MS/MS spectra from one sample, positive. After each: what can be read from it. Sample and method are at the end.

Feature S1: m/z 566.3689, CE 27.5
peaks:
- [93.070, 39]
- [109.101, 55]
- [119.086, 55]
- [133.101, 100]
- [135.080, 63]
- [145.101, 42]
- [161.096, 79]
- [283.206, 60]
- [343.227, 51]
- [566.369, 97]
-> Ion formula C31H52NO8+; adduct and structure open.
Peak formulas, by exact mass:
  566.369 precursor
  343.227 C22H31O3+
  283.206 C20H27O+
  161.096 C11H13O+
  145.101 C11H13+
  135.080 C9H11O+
  133.101 C10H13+
  119.086 C9H11+
  109.101 C8H13+
  93.070 C7H9+

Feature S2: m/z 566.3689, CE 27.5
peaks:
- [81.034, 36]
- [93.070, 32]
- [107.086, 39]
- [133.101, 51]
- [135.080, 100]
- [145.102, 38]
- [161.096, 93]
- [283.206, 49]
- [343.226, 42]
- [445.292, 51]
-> Ion formula C31H52NO8+; adduct and structure open. Class: Prenol lipids.
Peak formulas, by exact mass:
  343.226 C22H31O3+
  283.206 C20H27O+
  161.096 C11H13O+
  145.102 C11H13+
  135.080 C9H11O+
  133.101 C10H13+
  107.086 C8H11+
  93.070 C7H9+
  81.034 C5H5O+

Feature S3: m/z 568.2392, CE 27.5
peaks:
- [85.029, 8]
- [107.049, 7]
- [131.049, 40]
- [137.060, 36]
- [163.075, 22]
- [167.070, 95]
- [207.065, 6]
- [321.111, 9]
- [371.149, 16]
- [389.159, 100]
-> Likely formula C27H34O12 ([M+NH4]+, ion C27H38NO12+). Class: Lignan glycosides.
Peak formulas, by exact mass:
  389.159 C21H25O7+
  371.149 C21H23O6+
  207.065 C11H11O4+
  167.070 C9H11O3+
  163.075 C10H11O2+
  137.060 C8H9O2+
  131.049 C9H7O+
  107.049 C7H7O+
  85.029 C4H5O2+

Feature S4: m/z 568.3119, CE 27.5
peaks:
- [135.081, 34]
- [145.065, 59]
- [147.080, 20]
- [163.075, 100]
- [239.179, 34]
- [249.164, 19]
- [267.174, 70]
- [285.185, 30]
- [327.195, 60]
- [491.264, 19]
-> Likely formula C29H42O10 ([M+NH4]+, ion C29H46NO10+).
Peak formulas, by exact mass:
  491.264 C27H39O8+ loss of C2H7NO2
  327.195 C21H27O3+
  285.185 C19H25O2+
  267.174 C19H23O+
  249.164 C19H21+
  239.179 C18H23+
  163.075 C10H11O2+
  147.080 C10H11O+
  145.065 C10H9O+
  135.081 C9H11O+

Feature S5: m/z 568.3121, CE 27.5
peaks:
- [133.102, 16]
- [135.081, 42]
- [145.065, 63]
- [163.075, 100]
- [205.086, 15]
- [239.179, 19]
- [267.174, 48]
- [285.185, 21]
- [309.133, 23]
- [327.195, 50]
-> Likely formula C29H42O10 ([M+NH4]+, ion C29H46NO10+).
Peak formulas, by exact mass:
  327.195 C21H27O3+
  309.133 C16H21O6+
  285.185 C19H25O2+
  267.174 C19H23O+
  239.179 C18H23+
  205.086 C12H13O3+
  163.075 C10H11O2+
  145.065 C10H9O+
  135.081 C9H11O+
  133.102 C10H13+

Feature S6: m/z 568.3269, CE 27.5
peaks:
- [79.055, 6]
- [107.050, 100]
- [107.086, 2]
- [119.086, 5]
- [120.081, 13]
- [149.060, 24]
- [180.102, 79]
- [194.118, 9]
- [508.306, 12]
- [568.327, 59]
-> Likely formula C33H45NO7 ([M+H]+, ion C33H46NO7+). Class: Prenol lipids.
Peak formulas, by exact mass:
  568.327 precursor
  508.306 C31H42NO5+ loss of C2H4O2
  194.118 C11H16NO2+
  180.102 C10H14NO2+
  149.060 C9H9O2+
  120.081 C8H10N+
  119.086 C9H11+
  107.050 C7H7O+
  79.055 C6H7+

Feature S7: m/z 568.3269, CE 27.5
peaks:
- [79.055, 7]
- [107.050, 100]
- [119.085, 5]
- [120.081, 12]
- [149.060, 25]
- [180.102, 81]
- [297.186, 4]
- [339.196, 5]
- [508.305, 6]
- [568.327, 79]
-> Likely formula C33H45NO7 ([M+H]+, ion C33H46NO7+). Class: Prenol lipids.
Peak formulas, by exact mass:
  568.327 precursor
  508.305 C31H42NO5+ loss of C2H4O2
  339.196 C22H27O3+
  180.102 C10H14NO2+
  149.060 C9H9O2+
  120.081 C8H10N+
  119.085 C9H11+
  107.050 C7H7O+
  79.055 C6H7+

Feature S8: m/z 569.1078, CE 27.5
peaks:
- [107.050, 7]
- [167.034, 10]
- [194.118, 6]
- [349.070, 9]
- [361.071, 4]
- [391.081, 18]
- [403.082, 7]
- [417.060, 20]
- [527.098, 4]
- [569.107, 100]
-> Likely formula C31H20O11 ([M+H]+, ion C31H21O11+).
Peak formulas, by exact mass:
  569.107 precursor
  527.098 C29H19O10+ loss of C2H2O
  417.060 C23H13O8+
  403.082 C23H15O7+
  391.081 C22H15O7+
  361.071 C21H13O6+
  349.070 C20H13O6+
  167.034 C8H7O4+
  107.050 C7H7O+
Candidates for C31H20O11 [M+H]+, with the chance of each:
  COc1cc(O)c2c(=O)cc(-c3ccc(O)c(-c4c(O)cc(O)c5c(=O)cc(-c6ccc(O)c(O)c6)oc45)c3)oc2c1 (in silico) (0.08)
  COc1cc(O)c2c(=O)c(-c3c(O)cc(O)c4c(=O)cc(-c5ccc(O)c(O)c5)oc34)c(-c3ccc(O)cc3)oc2c1 (in silico) (0.04)
  COc1cc(O)c2c(=O)c(-c3c(O)cc4oc(-c5ccc(O)c(O)c5)cc(=O)c4c3O)c(-c3ccc(O)cc3)oc2c1 (0.04)
  none of these (0.84)

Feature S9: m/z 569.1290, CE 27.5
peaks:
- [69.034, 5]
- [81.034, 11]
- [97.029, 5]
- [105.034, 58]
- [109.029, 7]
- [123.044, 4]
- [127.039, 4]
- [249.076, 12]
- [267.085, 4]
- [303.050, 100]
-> Ion formula C28H25O13+; adduct and structure open. Class: Flavonoids.
Peak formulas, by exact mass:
  303.050 C15H11O7+
  249.076 C13H13O5+
  127.039 C6H7O3+
  123.044 C7H7O2+
  109.029 C6H5O2+
  105.034 C7H5O+
  97.029 C5H5O2+
  81.034 C5H5O+
  69.034 C4H5O+

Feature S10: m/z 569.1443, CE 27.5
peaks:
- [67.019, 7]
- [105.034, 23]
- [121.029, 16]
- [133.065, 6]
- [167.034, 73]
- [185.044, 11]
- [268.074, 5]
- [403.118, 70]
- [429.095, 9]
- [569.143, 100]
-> Likely formula C32H24O10 ([M+H]+, ion C32H25O10+). Class: Flavonoids.
Peak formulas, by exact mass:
  569.143 precursor
  403.118 C24H19O6+
  185.044 C8H9O5+
  167.034 C8H7O4+
  133.065 C9H9O+
  121.029 C7H5O2+
  105.034 C7H5O+
  67.019 C4H3O+

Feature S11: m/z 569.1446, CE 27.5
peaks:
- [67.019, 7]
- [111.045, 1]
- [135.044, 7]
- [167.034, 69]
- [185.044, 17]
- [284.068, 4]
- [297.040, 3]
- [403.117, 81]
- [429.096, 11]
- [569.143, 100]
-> Likely formula C32H24O10 ([M+H]+, ion C32H25O10+). Class: Flavonoids.
Peak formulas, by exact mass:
  569.143 precursor
  403.117 C24H19O6+
  297.040 C16H9O6+
  185.044 C8H9O5+
  167.034 C8H7O4+
  135.044 C8H7O2+
  67.019 C4H3O+

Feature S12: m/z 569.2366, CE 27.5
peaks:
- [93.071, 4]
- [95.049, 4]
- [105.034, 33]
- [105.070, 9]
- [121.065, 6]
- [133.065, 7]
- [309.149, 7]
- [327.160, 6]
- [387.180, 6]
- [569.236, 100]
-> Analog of Baccatin III (CC(=O)OC1=C2C(C)C(O)CC(O)(C(OC(=O)c3ccccc3)C3C4(OC(C)=O)COC4CC(O)C3(C)C1=O)C2(C)C); mass difference -18.0106, -H2O. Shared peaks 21, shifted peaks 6. Ion formula C31H37O10+. The formula is firmer than the structure.
Peak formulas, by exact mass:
  569.236 precursor
  387.180 C22H27O6+
  327.160 C20H23O4+
  309.149 C20H21O3+
  133.065 C9H9O+
  121.065 C8H9O+
  105.070 C8H9+
  105.034 C7H5O+
  95.049 C6H7O+
  93.071 C7H9+

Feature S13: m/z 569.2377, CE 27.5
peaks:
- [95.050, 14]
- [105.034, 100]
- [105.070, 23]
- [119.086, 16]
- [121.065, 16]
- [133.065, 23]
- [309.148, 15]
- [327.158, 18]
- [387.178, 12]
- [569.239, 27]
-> Level 3: related to the [M+H-H2O]+ ion of 10-Deacetylbaccatin III, CC(=O)OC12COC1CC(O)C1(C)C(=O)C(O)C3=C(C)C(O)CC(O)(C(OC(=O)c4ccccc4)C21)C3(C)C, with +C2H2O (+42.0106 Da). 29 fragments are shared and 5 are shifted. Ion formula C31H37O10+. Probably an acetyl group added; the site is not known. Treat the relationship as a lead only.
Peak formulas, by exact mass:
  569.239 precursor
  309.148 C20H21O3+
  133.065 C9H9O+
  121.065 C8H9O+
  119.086 C9H11+
  105.070 C8H9+
  105.034 C7H5O+
  95.050 C6H7O+

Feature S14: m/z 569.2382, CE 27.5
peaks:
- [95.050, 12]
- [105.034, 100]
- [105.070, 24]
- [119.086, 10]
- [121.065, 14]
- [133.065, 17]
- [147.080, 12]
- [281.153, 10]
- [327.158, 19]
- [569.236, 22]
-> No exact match. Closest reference: 10-Deacetylbaccatin III, CC(=O)OC12COC1CC(O)C1(C)C(=O)C(O)C3=C(C)C(O)CC(O)(C(OC(=O)c4ccccc4)C21)C3(C)C ([M+H-H2O]+ 527.2276), shifted by +42.0106 (+C2H2O). 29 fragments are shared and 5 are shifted. That gives C31H37O10+. Most simply an acetyl group added, position undetermined. The link is tentative.
Peak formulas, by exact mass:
  569.236 precursor
  147.080 C10H11O+
  133.065 C9H9O+
  121.065 C8H9O+
  119.086 C9H11+
  105.070 C8H9+
  105.034 C7H5O+
  95.050 C6H7O+

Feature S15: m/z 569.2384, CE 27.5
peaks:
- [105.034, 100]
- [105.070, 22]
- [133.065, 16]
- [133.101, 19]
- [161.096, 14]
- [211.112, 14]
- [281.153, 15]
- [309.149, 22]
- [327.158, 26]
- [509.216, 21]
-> Ion formula C31H37O10+; adduct and structure open. Class: Prenol lipids.
Peak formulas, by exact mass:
  309.149 C20H21O3+
  281.153 C19H21O2+
  211.112 C15H15O+
  161.096 C11H13O+
  133.101 C10H13+
  133.065 C9H9O+
  105.070 C8H9+
  105.034 C7H5O+

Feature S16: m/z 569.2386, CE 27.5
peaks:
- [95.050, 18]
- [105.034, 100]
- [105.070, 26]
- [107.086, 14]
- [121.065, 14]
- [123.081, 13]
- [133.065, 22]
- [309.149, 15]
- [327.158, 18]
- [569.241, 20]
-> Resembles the [M+H]+ spectrum of Baccatin III (CC(=O)OC1=C2C(C)C(O)CC(O)(C(OC(=O)c3ccccc3)C3C4(OC(C)=O)COC4CC(O)C3(C)C1=O)C2(C)C, m/z 587.2487); the precursor differs by -H2O. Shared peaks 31, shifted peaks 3. Ion formula C31H37O10+. Probably water lost: an anhydro form, or an in-source dehydration ion of the same compound; the site is not known. The link is tentative.
Peak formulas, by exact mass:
  569.241 precursor
  309.149 C20H21O3+
  133.065 C9H9O+
  123.081 C8H11O+
  121.065 C8H9O+
  107.086 C8H11+
  105.070 C8H9+
  105.034 C7H5O+
  95.050 C6H7O+

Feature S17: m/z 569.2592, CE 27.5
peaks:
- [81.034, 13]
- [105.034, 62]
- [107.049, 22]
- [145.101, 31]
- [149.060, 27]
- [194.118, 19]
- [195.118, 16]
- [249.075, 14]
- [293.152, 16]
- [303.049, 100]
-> Ion formula C28H41O12+; adduct and structure open.
Peak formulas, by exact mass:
  303.049 C15H11O7+
  249.075 C13H13O5+
  149.060 C9H9O2+
  145.101 C11H13+
  107.049 C7H7O+
  105.034 C7H5O+
  81.034 C5H5O+

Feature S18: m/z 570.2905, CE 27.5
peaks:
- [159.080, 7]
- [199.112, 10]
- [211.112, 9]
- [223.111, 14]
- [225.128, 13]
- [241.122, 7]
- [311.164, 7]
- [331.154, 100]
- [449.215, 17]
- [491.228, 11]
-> Unknown.

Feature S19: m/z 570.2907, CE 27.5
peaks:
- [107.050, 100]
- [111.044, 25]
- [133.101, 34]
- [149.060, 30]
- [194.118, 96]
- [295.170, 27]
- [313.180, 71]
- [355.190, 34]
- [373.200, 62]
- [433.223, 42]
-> Ion formula C28H44NO11+; adduct and structure open.
Peak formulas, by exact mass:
  433.223 C24H33O7+
  373.200 C22H29O5+
  313.180 C20H25O3+
  295.170 C20H23O2+
  194.118 C11H16NO2+
  149.060 C9H9O2+
  133.101 C10H13+
  111.044 C6H7O2+
  107.050 C7H7O+

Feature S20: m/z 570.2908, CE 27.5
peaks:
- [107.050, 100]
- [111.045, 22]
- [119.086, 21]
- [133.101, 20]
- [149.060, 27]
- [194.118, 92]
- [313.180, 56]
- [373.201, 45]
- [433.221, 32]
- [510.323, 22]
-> Ion formula C28H44NO11+; adduct and structure open.
Peak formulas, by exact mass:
  433.221 C24H33O7+
  373.201 C22H29O5+
  313.180 C20H25O3+
  194.118 C11H16NO2+
  149.060 C9H9O2+
  133.101 C10H13+
  119.086 C9H11+
  111.045 C6H7O2+
  107.050 C7H7O+

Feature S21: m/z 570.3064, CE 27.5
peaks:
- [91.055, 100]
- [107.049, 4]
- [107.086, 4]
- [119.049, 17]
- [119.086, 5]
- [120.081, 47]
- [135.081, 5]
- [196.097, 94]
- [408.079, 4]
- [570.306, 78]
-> Likely formula C32H43NO8 ([M+H]+, ion C32H44NO8+). Class: Prenol lipids.
Peak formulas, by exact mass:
  570.306 precursor
  196.097 C10H14NO3+
  135.081 C9H11O+
  120.081 C8H10N+
  119.086 C9H11+
  119.049 C8H7O+
  107.086 C8H11+
  91.055 C7H7+

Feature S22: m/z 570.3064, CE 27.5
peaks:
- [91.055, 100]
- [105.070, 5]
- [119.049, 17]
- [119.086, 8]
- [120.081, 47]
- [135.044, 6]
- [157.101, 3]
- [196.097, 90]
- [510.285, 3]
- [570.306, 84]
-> Ion formula C32H44NO8+; adduct and structure open.
Peak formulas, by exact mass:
  570.306 precursor
  196.097 C10H14NO3+
  135.044 C8H7O2+
  120.081 C8H10N+
  119.086 C9H11+
  119.049 C8H7O+
  105.070 C8H9+
  91.055 C7H7+

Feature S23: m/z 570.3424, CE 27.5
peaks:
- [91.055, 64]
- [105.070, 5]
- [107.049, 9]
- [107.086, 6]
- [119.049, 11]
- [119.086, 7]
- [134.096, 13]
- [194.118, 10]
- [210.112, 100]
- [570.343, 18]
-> Ion formula C33H48NO7+; adduct and structure open.
Peak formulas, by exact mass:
  570.343 precursor
  210.112 C11H16NO3+
  194.118 C11H16NO2+
  134.096 C9H12N+
  119.086 C9H11+
  119.049 C8H7O+
  107.086 C8H11+
  107.049 C7H7O+
  105.070 C8H9+
  91.055 C7H7+

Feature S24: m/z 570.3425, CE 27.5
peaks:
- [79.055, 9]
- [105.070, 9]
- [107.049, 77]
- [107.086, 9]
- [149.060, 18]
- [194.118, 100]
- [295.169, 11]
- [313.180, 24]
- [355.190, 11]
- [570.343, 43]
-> Likely formula C33H47NO7 ([M+H]+, ion C33H48NO7+). Class: Prenol lipids.
Peak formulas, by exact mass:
  570.343 precursor
  355.190 C22H27O4+
  313.180 C20H25O3+
  295.169 C20H23O2+
  194.118 C11H16NO2+
  149.060 C9H9O2+
  107.086 C8H11+
  107.049 C7H7O+
  105.070 C8H9+
  79.055 C6H7+

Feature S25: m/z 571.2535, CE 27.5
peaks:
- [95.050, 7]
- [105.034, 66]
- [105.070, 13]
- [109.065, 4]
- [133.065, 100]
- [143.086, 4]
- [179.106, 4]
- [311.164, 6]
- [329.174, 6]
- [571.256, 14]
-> Likely formula C31H38O10 ([M+H]+, ion C31H39O10+).
Peak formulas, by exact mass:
  571.256 precursor
  329.174 C20H25O4+
  311.164 C20H23O3+
  179.106 C11H15O2+
  133.065 C9H9O+
  109.065 C7H9O+
  105.070 C8H9+
  105.034 C7H5O+
  95.050 C6H7O+
Candidates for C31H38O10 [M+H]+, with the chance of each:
  CC(=O)OC1=C2C(C)C(O)CC(O)(C(OC(=O)c3ccccc3)C3C(C)(CCC4OCC43OC(C)=O)C1=O)C2(C)C (0.11)
  CC(=O)OC1=C2C(C)CCC(O)(C(OC(=O)c3ccccc3)C3C4(OC(C)=O)COC4CC(O)C3(C)C1=O)C2(C)C (0.10)
  Orthosiphol M, C=CC1(C)CC(=O)C2C(O)(C1=O)C(OC(C)=O)CC1C(C)(C)C(O)C(OC(C)=O)C(OC(=O)c3ccccc3)C12C (0.04)
  CC(=O)OC1C2C(C)C(O)C3OC14C1(C)C(O)CC5OCC5(OC(C)=O)C1C(OC(=O)c1ccccc1)C34C2(C)C (0.03)
  none of these (0.72)

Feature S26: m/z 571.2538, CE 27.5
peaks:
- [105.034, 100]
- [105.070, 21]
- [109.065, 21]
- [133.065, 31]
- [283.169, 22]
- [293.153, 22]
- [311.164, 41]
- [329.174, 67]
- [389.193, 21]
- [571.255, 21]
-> Level 3: related to the [M+H]+ ion of Baccatin III, CC(=O)OC1=C2C(C)C(O)CC(O)(C(OC(=O)c3ccccc3)C3C4(OC(C)=O)COC4CC(O)C3(C)C1=O)C2(C)C, with -O (-15.9949 Da). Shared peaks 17, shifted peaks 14. That gives C31H38O10 ([M+H]+). The link is tentative.
Peak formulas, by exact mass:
  571.255 precursor
  329.174 C20H25O4+
  311.164 C20H23O3+
  283.169 C19H23O2+
  133.065 C9H9O+
  109.065 C7H9O+
  105.070 C8H9+
  105.034 C7H5O+

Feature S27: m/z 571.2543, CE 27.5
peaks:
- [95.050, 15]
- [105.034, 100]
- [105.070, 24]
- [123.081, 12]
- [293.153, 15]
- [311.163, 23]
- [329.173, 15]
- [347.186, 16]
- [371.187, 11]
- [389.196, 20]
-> Ion formula C31H39O10+; adduct and structure open. Class: Prenol lipids.
Peak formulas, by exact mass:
  389.196 C22H29O6+
  347.186 C20H27O5+
  293.153 C20H21O2+
  123.081 C8H11O+
  105.070 C8H9+
  105.034 C7H5O+
  95.050 C6H7O+

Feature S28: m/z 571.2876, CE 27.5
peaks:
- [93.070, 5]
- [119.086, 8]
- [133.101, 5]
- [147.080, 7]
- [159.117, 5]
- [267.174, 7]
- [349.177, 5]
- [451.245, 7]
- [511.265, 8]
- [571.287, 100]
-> Likely formula C30H44O9 ([M+Na]+, ion C30H44NaO9+).
Peak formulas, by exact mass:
  571.287 precursor
  451.245 C26H36NaO5+
  349.177 C21H26NaO3+
  267.174 C19H23O+
  159.117 C12H15+
  147.080 C10H11O+
  133.101 C10H13+
  119.086 C9H11+
  93.070 C7H9+
Candidates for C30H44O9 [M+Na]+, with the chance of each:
  CCC(C)C(=O)OC1C(C)C(=O)C23CC(C)C(OC(C)=O)C2(C=C(C)C(OC(C)=O)C(OC)C2C1C2(C)C)O3 (0.19)
  CCC(C)C(=O)OC1C(C)CC23OC12C=C(C)C(OC(C)=O)C(OC)C1C(C(OC(C)=O)C(C)C3=O)C1(C)C (0.06)
  none of these (0.75)

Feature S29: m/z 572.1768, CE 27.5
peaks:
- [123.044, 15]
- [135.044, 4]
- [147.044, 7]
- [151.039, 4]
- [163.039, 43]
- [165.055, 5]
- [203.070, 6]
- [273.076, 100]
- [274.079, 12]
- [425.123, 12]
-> Best ion formula, uncertain: C28H30NO12+.
Peak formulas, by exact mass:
  425.123 C23H21O8+
  273.076 C15H13O5+
  203.070 C12H11O3+
  165.055 C9H9O3+
  163.039 C9H7O3+
  151.039 C8H7O3+
  147.044 C9H7O2+
  135.044 C8H7O2+
  123.044 C7H7O2+

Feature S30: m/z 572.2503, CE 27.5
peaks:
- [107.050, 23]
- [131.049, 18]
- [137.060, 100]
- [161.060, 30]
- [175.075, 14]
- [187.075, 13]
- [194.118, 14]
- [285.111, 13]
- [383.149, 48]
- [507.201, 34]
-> Likely formula C30H34O10 ([M+NH4]+, ion C30H38NO10+).
Peak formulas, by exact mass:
  507.201 C29H31O8+ loss of CH7NO2
  383.149 C22H23O6+
  285.111 C17H17O4+
  194.118 C11H16NO2+
  187.075 C12H11O2+
  175.075 C11H11O2+
  161.060 C10H9O2+
  137.060 C8H9O2+
  131.049 C9H7O+
  107.050 C7H7O+

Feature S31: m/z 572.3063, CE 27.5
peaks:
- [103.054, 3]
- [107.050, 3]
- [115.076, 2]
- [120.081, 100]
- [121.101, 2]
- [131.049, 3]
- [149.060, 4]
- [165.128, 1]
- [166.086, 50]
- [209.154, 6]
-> The ion is best explained as C28H46NO11+.
Peak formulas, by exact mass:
  209.154 C13H21O2+
  166.086 C9H12NO2+
  149.060 C9H9O2+

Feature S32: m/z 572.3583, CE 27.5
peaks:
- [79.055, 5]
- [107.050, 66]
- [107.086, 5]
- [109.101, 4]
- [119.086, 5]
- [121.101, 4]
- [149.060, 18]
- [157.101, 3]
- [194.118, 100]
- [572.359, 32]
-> Ion formula C33H50NO7+; adduct and structure open. Class: Prenol lipids.
Peak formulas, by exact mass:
  572.359 precursor
  194.118 C11H16NO2+
  149.060 C9H9O2+
  121.101 C9H13+
  119.086 C9H11+
  109.101 C8H13+
  107.086 C8H11+
  107.050 C7H7O+
  79.055 C6H7+

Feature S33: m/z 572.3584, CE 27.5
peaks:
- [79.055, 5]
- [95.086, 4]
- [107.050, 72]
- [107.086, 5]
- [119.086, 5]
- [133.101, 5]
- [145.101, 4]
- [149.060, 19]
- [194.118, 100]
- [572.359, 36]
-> Ion formula C33H50NO7+; adduct and structure open. Class: Prenol lipids.
Peak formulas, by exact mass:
  572.359 precursor
  194.118 C11H16NO2+
  149.060 C9H9O2+
  145.101 C11H13+
  133.101 C10H13+
  119.086 C9H11+
  107.086 C8H11+
  107.050 C7H7O+
  95.086 C7H11+
  79.055 C6H7+

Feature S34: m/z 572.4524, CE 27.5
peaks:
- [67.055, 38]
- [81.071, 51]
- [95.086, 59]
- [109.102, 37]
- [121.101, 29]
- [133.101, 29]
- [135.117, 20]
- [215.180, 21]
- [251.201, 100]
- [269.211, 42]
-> Likely formula C32H58O7 ([M+NH4]+, ion C32H62NO7+).
Peak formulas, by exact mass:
  269.211 C16H29O3+
  251.201 C16H27O2+
  215.180 C16H23+
  135.117 C10H15+
  133.101 C10H13+
  121.101 C9H13+
  109.102 C8H13+
  95.086 C7H11+
  81.071 C6H9+
  67.055 C5H7+

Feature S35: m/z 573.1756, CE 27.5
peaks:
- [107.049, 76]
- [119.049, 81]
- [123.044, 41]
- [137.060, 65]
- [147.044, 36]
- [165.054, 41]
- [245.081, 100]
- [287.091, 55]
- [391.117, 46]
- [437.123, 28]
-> Ion formula C32H29O10+; adduct and structure open.
Peak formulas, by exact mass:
  437.123 C24H21O8+
  391.117 C23H19O6+
  287.091 C16H15O5+
  245.081 C14H13O4+
  165.054 C9H9O3+
  147.044 C9H7O2+
  137.060 C8H9O2+
  123.044 C7H7O2+
  119.049 C8H7O+
  107.049 C7H7O+

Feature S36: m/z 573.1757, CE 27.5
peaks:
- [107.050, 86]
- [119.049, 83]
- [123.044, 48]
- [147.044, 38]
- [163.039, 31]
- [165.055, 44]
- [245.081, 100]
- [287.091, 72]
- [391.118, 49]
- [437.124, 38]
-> Ion formula C32H29O10+; adduct and structure open.
Peak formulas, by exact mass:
  437.124 C24H21O8+
  391.118 C23H19O6+
  287.091 C16H15O5+
  245.081 C14H13O4+
  165.055 C9H9O3+
  163.039 C9H7O3+
  147.044 C9H7O2+
  123.044 C7H7O2+
  119.049 C8H7O+
  107.050 C7H7O+

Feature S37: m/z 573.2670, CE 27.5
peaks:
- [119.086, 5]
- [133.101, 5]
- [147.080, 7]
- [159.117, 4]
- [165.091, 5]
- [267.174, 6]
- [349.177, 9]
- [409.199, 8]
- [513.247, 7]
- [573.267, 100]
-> Likely formula C29H42O10 ([M+Na]+, ion C29H42NaO10+).
Peak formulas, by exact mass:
  573.267 precursor
  513.247 C27H38NaO8+ loss of C2H4O2
  409.199 C23H30NaO5+
  349.177 C21H26NaO3+
  267.174 C19H23O+
  165.091 C10H13O2+
  159.117 C12H15+
  147.080 C10H11O+
  133.101 C10H13+
  119.086 C9H11+

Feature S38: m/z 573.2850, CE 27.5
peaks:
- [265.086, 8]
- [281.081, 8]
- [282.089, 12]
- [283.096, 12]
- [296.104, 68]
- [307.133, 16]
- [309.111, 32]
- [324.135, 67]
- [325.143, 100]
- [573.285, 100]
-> No confident match or formula.

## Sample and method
Organism listed for the study: Taxus wallichiana var. chinensis
Acquired on: Q Exactive
Dataset: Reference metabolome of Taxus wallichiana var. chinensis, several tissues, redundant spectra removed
